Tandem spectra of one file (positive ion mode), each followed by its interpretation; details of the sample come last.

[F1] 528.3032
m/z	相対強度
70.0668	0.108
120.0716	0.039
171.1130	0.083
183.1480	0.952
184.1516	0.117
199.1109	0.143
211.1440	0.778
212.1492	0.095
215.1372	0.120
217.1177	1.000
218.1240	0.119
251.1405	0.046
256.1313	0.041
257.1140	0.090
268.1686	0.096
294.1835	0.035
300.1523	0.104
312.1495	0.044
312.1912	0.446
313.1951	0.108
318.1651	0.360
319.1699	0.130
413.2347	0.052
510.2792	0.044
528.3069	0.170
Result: Ion C24H42N5O8+, likely [M+H]+ of C24H41N5O8; structure open. Class: Polypeptides. Eluted at 121 s.
Fragment ions: 171.1130 C8H15N2O2+ | 199.1109 C14H15O+ | 211.1440 C11H19N2O2+ | 217.1177 C9H17N2O4+ | 257.1140 C11H17N2O5+ | 268.1686 C18H22NO+ | 312.1495 C9H22N5O7+ | 312.1912 C15H26N3O4+ | 318.1651 C13H24N3O6+ | 528.3069 C24H42N5O8+ (precursor)
Candidates for C24H41N5O8 [M+H]+, with the chance of each: 0.13 CC(C)CC(NC(=O)C1CCCN1)C(=O)NC(C(=O)N1CCCC1C(=O)NC(C(=O)O)C(C)O)C(C)O (in silico) | 0.05 CCC(C)C(NC(=O)C1CCCN1)C(=O)NC(C(=O)N1CCCC1C(=O)NC(C(=O)O)C(C)O)C(C)O (in silico) | 0.82 other

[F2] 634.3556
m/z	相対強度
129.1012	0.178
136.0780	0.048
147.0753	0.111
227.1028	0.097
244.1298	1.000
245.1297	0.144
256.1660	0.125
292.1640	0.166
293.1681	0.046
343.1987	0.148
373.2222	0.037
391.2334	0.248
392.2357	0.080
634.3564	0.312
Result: Ion C30H48N7O8+, likely [M+H]+ of C30H47N7O8; structure open. Class: Carboxylic acids and derivatives. Eluted at 126 s.
Fragment ions: 129.1012 C6H13N2O+ | 256.1660 C12H22N3O3+ | 634.3564 C30H48N7O8+ (precursor)
Candidates for C30H47N7O8 [M+H]+, with the chance of each: 0.21 CC(C)C(NC(=O)C(CCCCN)NC(=O)C(N)Cc1ccc(O)cc1)C(=O)N1CCCC1C(=O)NC(CCC(N)=O)C(=O)O (in silico) | 0.04 CC(C)C(NC(=O)C(Cc1ccc(O)cc1)NC(=O)C(N)CCCCN)C(=O)N1CCCC1C(=O)NC(CCC(N)=O)C(=O)O (in silico) | 0.75 other

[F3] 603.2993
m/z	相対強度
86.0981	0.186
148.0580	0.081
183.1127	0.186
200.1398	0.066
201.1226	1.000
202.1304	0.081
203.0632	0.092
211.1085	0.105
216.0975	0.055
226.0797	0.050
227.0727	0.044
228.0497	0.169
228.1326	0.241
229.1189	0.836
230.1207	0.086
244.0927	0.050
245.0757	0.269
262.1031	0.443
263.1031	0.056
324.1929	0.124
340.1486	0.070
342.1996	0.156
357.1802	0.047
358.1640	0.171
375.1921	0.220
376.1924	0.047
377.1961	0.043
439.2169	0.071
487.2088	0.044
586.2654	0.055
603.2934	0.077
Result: Ion C25H43N6O11+, likely [M+H]+ of C25H42N6O11; structure open. Eluted at 126 s.
Fragment ions: 183.1127 C9H15N2O2+ | 200.1398 C9H18N3O2+ | 201.1226 C9H17N2O3+ | 202.1304 C7H16N5O2+ | 211.1085 C10H15N2O3+ | 216.0975 C8H14N3O4+ | 228.0497 C9H10NO6+ | 244.0927 C9H14N3O5+ | 245.0757 C9H13N2O6+ | 262.1031 C9H16N3O6+ | 375.1921 C20H27N2O5+ | 603.2934 C25H43N6O11+ (precursor)

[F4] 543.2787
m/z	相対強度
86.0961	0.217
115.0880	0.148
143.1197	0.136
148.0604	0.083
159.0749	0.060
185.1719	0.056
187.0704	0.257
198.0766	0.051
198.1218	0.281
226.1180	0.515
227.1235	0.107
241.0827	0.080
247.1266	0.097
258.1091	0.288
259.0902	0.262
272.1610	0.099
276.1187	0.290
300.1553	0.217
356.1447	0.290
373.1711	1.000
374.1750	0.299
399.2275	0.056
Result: Ion C23H39N6O9+, likely [M+H]+ of C23H38N6O9; structure open. Eluted at 137 s.
Fragment ions: 86.0961 C5H12N+ | 148.0604 C5H10NO4+ | 187.0704 C7H11N2O4+ | 198.1218 C7H14N6O+• | 226.1180 C10H16N3O3+ | 258.1091 C10H16N3O5+ | 272.1610 C12H22N3O4+ | 276.1187 C10H18N3O6+ | 300.1553 C13H22N3O5+ | 356.1447 C15H22N3O7+ | 373.1711 C15H25N4O7+

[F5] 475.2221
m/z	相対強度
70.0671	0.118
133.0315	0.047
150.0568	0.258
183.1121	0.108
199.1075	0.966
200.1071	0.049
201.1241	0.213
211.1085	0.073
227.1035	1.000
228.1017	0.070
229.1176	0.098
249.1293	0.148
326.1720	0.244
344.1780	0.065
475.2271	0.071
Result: Ion C20H35N4O7S+, likely [M+H]+ of C20H34N4O7S; structure open. Class: Polypeptides. Eluted at 148 s.
Fragment ions: 133.0315 C5H9O2S+ | 183.1121 C9H15N2O2+ | 199.1075 C9H15N2O3+ | 200.1071 C13H14NO+ | 201.1241 C9H17N2O3+ | 211.1085 C10H15N2O3+ | 227.1035 C10H15N2O4+ | 229.1176 C10H17N2O4+ | 344.1780 C19H26N3OS+ | 475.2271 C20H35N4O7S+ (precursor)
Candidates for C20H34N4O7S [M+H]+, with the chance of each: 0.23 CSCCC(NC(=O)C(NC(=O)C(CCC(=O)O)NC(=O)C1CCCN1)C(C)C)C(=O)O (in silico) | 0.77 other

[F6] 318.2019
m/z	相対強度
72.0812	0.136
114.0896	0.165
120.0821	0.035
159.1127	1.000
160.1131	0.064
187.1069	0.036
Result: Ion C14H28N3O5+, likely [M+H]+ of C14H27N3O5; structure open. Class: Carboxylic acids and derivatives. Eluted at 153 s.
Fragment ions: 72.0812 C4H10N+ | 159.1127 C7H15N2O2+
Candidates for C14H27N3O5 [M+H]+, with the chance of each: 0.15 Ser-Val-Leu, CC(C)CC(NC(=O)C(NC(=O)C(N)CO)C(C)C)C(=O)O | 0.12 Ser-Val-Ile, CCC(C)C(NC(=O)C(NC(=O)C(N)CO)C(C)C)C(=O)O | 0.73 other

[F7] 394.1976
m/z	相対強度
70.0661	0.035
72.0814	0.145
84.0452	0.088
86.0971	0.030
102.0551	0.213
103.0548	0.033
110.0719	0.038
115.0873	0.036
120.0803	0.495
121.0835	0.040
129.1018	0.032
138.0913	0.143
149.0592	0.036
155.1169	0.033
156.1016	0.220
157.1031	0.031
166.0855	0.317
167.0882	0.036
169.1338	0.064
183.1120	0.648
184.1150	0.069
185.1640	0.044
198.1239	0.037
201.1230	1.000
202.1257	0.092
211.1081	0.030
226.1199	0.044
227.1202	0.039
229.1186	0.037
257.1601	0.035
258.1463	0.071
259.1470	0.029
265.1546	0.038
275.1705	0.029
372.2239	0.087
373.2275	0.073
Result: [M+H]+ of C19H27N3O6. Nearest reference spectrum Glu-Val-Phe, CC(C)C(NC(=O)C(N)CCC(=O)O)C(=O)NC(Cc1ccccc1)C(=O)O; the fit is partial, so an isomer is as likely. (Organic Polymers / Polypeptides). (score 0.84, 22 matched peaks). Eluted at 193 s.
Fragment ions: 72.0814 C4H10N+ | 84.0452 C4H6NO+ | 86.0971 C5H12N+ | 102.0551 C4H8NO2+ | 110.0719 C5H8N3+ | 120.0803 C8H10N+ | 129.1018 C6H13N2O+ | 138.0913 C8H12NO+ | 149.0592 C9H9O2+ | 155.1169 C8H15N2O+ | 156.1016 C8H14NO2+ | 166.0855 C9H12NO2+ | 183.1120 C9H15N2O2+ | 185.1640 C10H21N2O+ | 201.1230 C9H17N2O3+ | 211.1081 C10H15N2O3+ | 229.1186 C10H17N2O4+ | 265.1546 C14H21N2O3+

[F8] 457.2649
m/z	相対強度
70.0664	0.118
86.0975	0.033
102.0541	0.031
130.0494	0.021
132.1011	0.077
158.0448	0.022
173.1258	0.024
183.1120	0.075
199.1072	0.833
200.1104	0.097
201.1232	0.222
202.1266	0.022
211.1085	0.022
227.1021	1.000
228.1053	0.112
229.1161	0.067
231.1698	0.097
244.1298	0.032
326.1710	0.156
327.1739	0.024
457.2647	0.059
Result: Ion C21H37N4O7+, likely [M+H]+ of C21H36N4O7; structure open. Eluted at 201 s.
Fragment ions: 132.1011 C6H14NO2+ | 183.1120 C9H15N2O2+ | 199.1072 C9H15N2O3+ | 201.1232 C9H17N2O3+ | 227.1021 C10H15N2O4+ | 231.1698 C11H23N2O3+ | 326.1710 C15H24N3O5+ | 457.2647 C21H37N4O7+ (precursor)

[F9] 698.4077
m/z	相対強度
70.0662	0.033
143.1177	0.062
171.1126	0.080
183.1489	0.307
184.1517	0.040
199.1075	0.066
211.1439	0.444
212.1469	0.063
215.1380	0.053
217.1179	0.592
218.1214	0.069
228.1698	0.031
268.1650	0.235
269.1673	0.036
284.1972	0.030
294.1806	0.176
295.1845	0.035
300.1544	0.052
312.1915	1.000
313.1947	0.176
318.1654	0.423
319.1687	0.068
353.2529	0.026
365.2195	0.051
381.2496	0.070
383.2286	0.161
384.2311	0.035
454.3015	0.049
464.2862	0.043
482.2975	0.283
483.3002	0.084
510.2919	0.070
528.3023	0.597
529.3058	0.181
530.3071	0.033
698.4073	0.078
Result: Ion C32H56N7O10+, likely [M+H]+ of C32H55N7O10; structure open. Class: Polypeptides. Eluted at 204 s.
Fragment ions: 143.1177 C7H15N2O+ | 171.1126 C8H15N2O2+ | 183.1489 C10H19N2O+ | 199.1075 C9H15N2O3+ | 211.1439 C11H19N2O2+ | 215.1380 C10H19N2O3+ | 217.1179 C9H17N2O4+ | 268.1650 C13H22N3O3+ | 294.1806 C15H24N3O3+ | 300.1544 C13H22N3O5+ | 510.2919 C24H40N5O7+ | 528.3023 C24H42N5O8+ | 698.4073 C32H56N7O10+ (precursor)

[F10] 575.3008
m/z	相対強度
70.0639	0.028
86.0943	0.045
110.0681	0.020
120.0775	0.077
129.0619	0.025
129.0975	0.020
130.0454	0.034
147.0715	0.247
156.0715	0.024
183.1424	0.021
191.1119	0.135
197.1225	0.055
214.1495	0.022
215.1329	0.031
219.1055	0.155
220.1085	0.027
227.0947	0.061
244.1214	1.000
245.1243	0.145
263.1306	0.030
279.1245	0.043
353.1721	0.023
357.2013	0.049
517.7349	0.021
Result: Unknown. Eluted at 227 s.

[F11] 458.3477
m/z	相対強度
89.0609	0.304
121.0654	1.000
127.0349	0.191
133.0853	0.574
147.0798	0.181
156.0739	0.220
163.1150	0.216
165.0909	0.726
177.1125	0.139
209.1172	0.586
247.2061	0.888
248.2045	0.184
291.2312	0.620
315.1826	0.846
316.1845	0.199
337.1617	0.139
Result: Ion C25H48NO6+, likely [M+NH4]+ of C25H44O6; structure open. Class: Benzene and substituted derivatives. Eluted at 456 s.
Fragment ions: 121.0654 C8H9O+ | 147.0798 C10H11O+ | 165.0909 C10H13O2+ | 209.1172 C12H17O3+ | 247.2061 C17H27O+
Candidates for C25H44O6 [M+NH4]+, with the chance of each: 0.43 CCCCCCC(C)(C)c1ccc(OCCOCCOCCOCCOCCO)cc1 | 0.11 CCCCCCCCCc1ccc(OCCOCCOCCOCCOCCO)cc1 | 0.04 CCCCCC(C)(CC)c1ccc(OCCOCCOCCOCCOCCO)cc1 | 0.04 CCC(C)CCC(CC)c1ccc(OCCOCCOCCOCCOCCO)cc1 | 0.38 other

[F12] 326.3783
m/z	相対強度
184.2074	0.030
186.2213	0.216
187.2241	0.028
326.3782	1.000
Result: Didecyl-dimethylammonium, CCCCCCCCCC[N+](C)(C)CCCCCCCCCC or a close isomer (C22H48N, [M]+). Class: Organonitrogen compounds. Eluted at 475 s.
Fragment ions: 186.2213 C12H28N+ | 326.3782 C22H48N+ (precursor)
Candidates for C22H48N [M]+, with the chance of each: 0.96 Didecyl-dimethylammonium, CCCCCCCCCC[N+](C)(C)CCCCCCCCCC | 0.04 other

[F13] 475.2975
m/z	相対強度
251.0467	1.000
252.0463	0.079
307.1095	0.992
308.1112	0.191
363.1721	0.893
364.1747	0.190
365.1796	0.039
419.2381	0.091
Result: Ion C28H44O4P+, likely [M+H]+ of C28H43O4P; structure open. Class: Organic phosphoric acids and derivatives. Eluted at 501 s.
Fragment ions: 251.0467 C12H12O4P+ | 307.1095 C16H20O4P+ | 363.1721 C20H28O4P+
Candidates for C28H43O4P [M+H]+, with the chance of each: 0.30 bis(2,4-ditert-butylphenyl) hydrogen phosphate, CC(C)(C)c1ccc(OP(=O)(O)Oc2ccc(C(C)(C)C)cc2C(C)(C)C)c(C(C)(C)C)c1 | 0.07 bis(2,6-ditert-butylphenyl) hydrogen phosphate, CC(C)(C)c1cccc(C(C)(C)C)c1OP(=O)(O)Oc1c(C(C)(C)C)cccc1C(C)(C)C | 0.04 CC(C)(C)CC(C)(C)c1ccc(OP(=O)(O)Oc2ccc(C(C)(C)CC(C)(C)C)cc2)cc1 | 0.03 bis(3,5-ditert-butylphenyl) hydrogen phosphate, CC(C)(C)c1cc(OP(=O)(O)Oc2cc(C(C)(C)C)cc(C(C)(C)C)c2)cc(C(C)(C)C)c1 | 0.56 other

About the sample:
Source given for the study: food fermentation metagenome
Acquired on: maXis
Preparation in this study: Standard ethanol extraction; C18 reversed-phase UHPLC on a Bruker maXis Impact, positive polarity LC-MS/MS.
Method: C18 RP-UHPLC, positive, maXis Impact
Extract: ethanol
Food category: Cheese_cow_soft_bloomy
Material: bloomy cheese
Data set: GFOP - Food - Plate7 cheese
MassIVE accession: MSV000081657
